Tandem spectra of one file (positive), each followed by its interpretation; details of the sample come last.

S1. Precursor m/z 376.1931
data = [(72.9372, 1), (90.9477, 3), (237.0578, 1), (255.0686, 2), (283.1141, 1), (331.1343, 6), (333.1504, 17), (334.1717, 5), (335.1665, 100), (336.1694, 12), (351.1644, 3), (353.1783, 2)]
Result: No confident match or formula. Retention time: 473 s.

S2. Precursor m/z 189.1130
data = [(66.0343, 1, "C4H4N+"), (80.9480, 1), (107.0604, 11, "C6H7N2+"), (147.0912, 1, "C9H11N2+"), (148.0870, 12, "C8H10N3+"), (149.0704, 1), (172.0865, 5, "C10H10N3+"), (173.0822, 2, "C9H9N4+"), (189.1134, 100, "precursor")]
Result: The ion is C10H13N4+. May be an in-source fragment. Confidence 0.99. Retention time: 709 s.

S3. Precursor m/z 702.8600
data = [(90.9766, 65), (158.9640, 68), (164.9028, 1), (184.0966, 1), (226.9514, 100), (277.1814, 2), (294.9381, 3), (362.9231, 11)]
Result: No annotation. Retention time: 707 s.

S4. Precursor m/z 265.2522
data = [(55.0546, 11, "C4H7+"), (57.0703, 23, "C4H9+"), (67.0545, 22, "C5H7+"), (69.0701, 49, "C5H9+"), (71.0855, 4, "C5H11+"), (80.9478, 5), (81.0700, 31, "C6H9+"), (83.0856, 42, "C6H11+"), (93.0699, 22, "C7H9+"), (95.0853, 49, "C7H11+"), (97.1012, 31, "C7H13+"), (107.0851, 5, "C8H11+"), (109.1009, 16, "C8H13+"), (111.1166, 23, "C8H15+"), (121.1011, 29, "C9H13+"), (135.1167, 29, "C10H15+"), (149.1325, 12, "C11H17+"), (173.8209, 6), (219.8761, 5), (247.2421, 27, "C18H31+"), (265.2521, 100, "precursor")]
Result: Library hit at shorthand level: FA 18:1 | C18H34O2 | [M+H-H2O]+. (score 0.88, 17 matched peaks). Retention time: 499 s.

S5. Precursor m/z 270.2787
data = [(57.0703, 25, "C4H9+"), (71.0859, 32, "C5H11+"), (143.9256, 3), (149.1819, 3), (158.1542, 46, "C9H20NO+"), (167.9797, 3), (228.2317, 4, "C14H30NO+"), (270.2784, 100, "precursor")]
Result: Likely formula C17H35NO ([M+H]+, ion C17H36NO+). Confidence 0.97. Retention time: 470 s.
Chance of each structure for C17H35NO [M+H]+: N,N-bis(2-ethylhexyl)formamide, CCCCC(CC)CN(C=O)CC(CC)CCCC (0.28); N,N-dioctylformamide, CCCCCCCCN(C=O)CCCCCCCC (0.06); N-octylnonanamide, CCCCCCCCNC(=O)CCCCCCCC (0.04); something else (0.62)

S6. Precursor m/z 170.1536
data = [(58.0656, 2), (60.0448, 19, "C2H6NO+"), (62.9821, 4), (69.0701, 43, "C5H9+"), (72.0447, 10, "C3H6NO+"), (83.0857, 4), (89.0711, 16), (92.0492, 7), (93.0575, 7), (111.1168, 18, "C8H15+"), (112.9365, 2), (121.8813, 2), (128.1432, 100, "C8H18N+"), (128.9507, 10), (129.1468, 4), (146.9613, 8), (170.1538, 58, "precursor")]
Result: The ion is C10H20NO+. Confidence 1.00. Retention time: 705 s.

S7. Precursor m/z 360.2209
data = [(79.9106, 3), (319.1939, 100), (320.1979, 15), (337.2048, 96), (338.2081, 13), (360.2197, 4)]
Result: Unassigned. Retention time: 474 s.

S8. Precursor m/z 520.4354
data = [(57.0704, 25, "C4H9+"), (71.0858, 8, "C5H11+"), (103.8893, 5), (149.0597, 14, "C9H9O2+"), (177.0546, 100, "C10H9O3+"), (222.1103, 6), (233.1185, 7), (426.1501, 7)]
Result: Likely formula C32H54O4 ([M+NH4]+, ion C32H58NO4+). Confidence 0.99. Retention time: 603 s.

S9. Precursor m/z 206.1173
data = [(58.0655, 51, "C3H8N+"), (81.8966, 1), (83.0603, 6), (84.0807, 1), (107.0602, 5), (115.9637, 1), (121.0642, 2, "C8H9O+"), (123.0440, 27, "C7H7O2+"), (123.9641, 2), (124.0872, 8), (137.0594, 1), (147.0799, 2), (148.0866, 6), (149.0598, 16, "C9H9O2+"), (161.0958, 9, "C11H13O+"), (164.1065, 7, "C10H14NO+"), (164.1183, 1), (165.0910, 10, "C10H13O2+"), (165.1132, 10), (166.0972, 2), (174.0673, 2), (183.0016, 4), (189.0908, 22, "C12H13O2+"), (190.0965, 7), (206.1172, 100, "precursor")]
Result: The ion is C12H16NO2+. Confidence 0.99. Retention time: 707 s.

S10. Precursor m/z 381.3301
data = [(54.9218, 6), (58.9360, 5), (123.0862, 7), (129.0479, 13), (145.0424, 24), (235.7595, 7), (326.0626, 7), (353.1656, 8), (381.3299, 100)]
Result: Unassigned. Retention time: 492 s.

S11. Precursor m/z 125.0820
data = [(57.9353, 2), (83.0603, 3, "C4H7N2+"), (84.0446, 3), (84.0557, 9, "C3H6N3+"), (94.8607, 1), (116.9721, 2), (125.0822, 100, "precursor")]
Result: The ion is C5H9N4+. Confidence 1.00. Retention time: 636 s.

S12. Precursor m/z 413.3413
data = [(74.0012, 6), (90.9453, 5), (97.1092, 5), (121.0649, 11, "C8H9O+"), (135.0805, 11, "C9H11O+"), (159.0800, 9, "C11H11O+"), (175.1117, 8, "C12H15O+"), (176.8650, 5), (215.1428, 24, "C15H19O+"), (229.1590, 27, "C16H21O+"), (247.1697, 34, "C16H23O2+"), (259.1694, 23, "C17H23O2+"), (377.0174, 6), (385.8185, 5), (395.3295, 6, "C28H43O+"), (413.3414, 100, "precursor")]
Result: The ion is C28H45O2+. Confidence 0.97. Retention time: 466 s.

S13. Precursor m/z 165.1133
data = [(59.0607, 2), (66.0341, 6, "C4H4N+"), (83.0604, 47, "C4H7N2+"), (83.9298, 2), (84.0639, 1), (107.0603, 75, "C6H7N2+"), (108.0635, 3), (115.9638, 3), (123.0916, 3), (124.0869, 49, "C6H10N3+"), (125.0712, 3), (125.0822, 13, "C5H9N4+"), (142.9668, 17), (147.0918, 2), (148.0868, 100, "C8H10N3+"), (149.0708, 2), (149.0819, 2), (149.0922, 4), (165.1136, 74, "precursor")]
Result: The ion is C8H13N4+. Confidence 1.00. Retention time: 708 s.

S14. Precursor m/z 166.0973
data = [(59.0608, 1), (66.0341, 4, "C4H4N+"), (67.0293, 4), (83.0604, 41, "C4H7N2+"), (83.9298, 4), (84.0444, 3), (84.0637, 3), (102.9479, 1), (107.0602, 37, "C6H7N2+"), (108.0636, 5), (115.9639, 4), (119.9507, 1), (123.0787, 2), (123.0915, 2), (124.0868, 100, "C6H10N3+"), (125.0709, 12, "C6H9N2O+"), (125.0819, 40), (125.1073, 1), (125.9639, 3), (126.0770, 3), (142.9667, 37), (143.9669, 3), (148.0867, 65, "C8H10N3+"), (149.0705, 4), (149.0818, 9), (149.0904, 7), (166.0970, 63, "precursor")]
Result: Likely formula C8H11N3O ([M+H]+, ion C8H12N3O+). Confidence 0.97. Retention time: 708 s.

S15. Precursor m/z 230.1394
data = [(53.0656, 1), (58.0656, 4, "C3H8N+"), (62.0568, 1), (82.0650, 2, "C5H8N+"), (83.0606, 1, "C4H7N2+"), (107.0601, 1, "C6H7N2+"), (124.0867, 6, "C6H10N3+"), (148.0867, 19, "C8H10N3+"), (149.0708, 3), (149.0818, 3, "C7H9N4+"), (172.0862, 1, "C10H10N3+"), (189.1133, 8, "C10H13N4+"), (190.0973, 1), (211.1259, 5), (213.1139, 6, "C12H13N4+"), (230.1400, 100, "precursor")]
Result: The ion is C12H16N5+. Confidence 1.00. Retention time: 707 s.

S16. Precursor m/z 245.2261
data = [(67.0546, 12, "C5H7+"), (70.9968, 3), (79.0544, 4, "C6H7+"), (81.0699, 17, "C6H9+"), (91.0541, 4, "C7H7+"), (93.0699, 7, "C7H9+"), (95.0854, 19, "C7H11+"), (98.9502, 3), (105.0699, 4, "C8H9+"), (107.0853, 14, "C8H11+"), (108.0950, 3), (109.1013, 12, "C8H13+"), (119.0854, 13, "C9H11+"), (121.1012, 22, "C9H13+"), (123.1167, 4, "C9H15+"), (133.1012, 25, "C10H13+"), (135.1165, 6, "C10H15+"), (147.1166, 16, "C11H15+"), (149.1326, 5, "C11H17+"), (161.1324, 20, "C12H17+"), (163.1483, 11, "C12H19+"), (175.1482, 14, "C13H19+"), (189.1629, 6, "C14H21+"), (245.2262, 100, "precursor")]
Result: The ion is C18H29+. Confidence 1.00. Retention time: 440 s.

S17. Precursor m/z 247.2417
data = [(50.0245, 3), (57.0703, 7, "C4H9+"), (67.0548, 16, "C5H7+"), (69.0701, 5, "C5H9+"), (81.0703, 28, "C6H9+"), (93.0702, 24, "C7H9+"), (95.0857, 28, "C7H11+"), (107.0855, 30, "C8H11+"), (109.1015, 10, "C8H13+"), (121.1010, 36, "C9H13+"), (123.1168, 8, "C9H15+"), (124.0867, 36), (135.1167, 38, "C10H15+"), (137.1326, 5, "C10H17+"), (149.1329, 28, "C11H17+"), (151.1484, 6, "C11H19+"), (163.1488, 22, "C12H19+"), (177.1639, 16, "C13H21+"), (191.1794, 6, "C14H23+"), (247.2418, 100, "precursor")]
Result: The ion is C18H31+. Confidence 1.00. Retention time: 501 s.

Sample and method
Sample origin: Rattus
Instrument: Q Exactive
Preparation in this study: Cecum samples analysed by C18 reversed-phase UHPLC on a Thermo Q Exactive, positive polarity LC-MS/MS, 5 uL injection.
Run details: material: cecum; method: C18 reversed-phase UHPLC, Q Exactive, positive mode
Title: SEED - Rat Cecum
MassIVE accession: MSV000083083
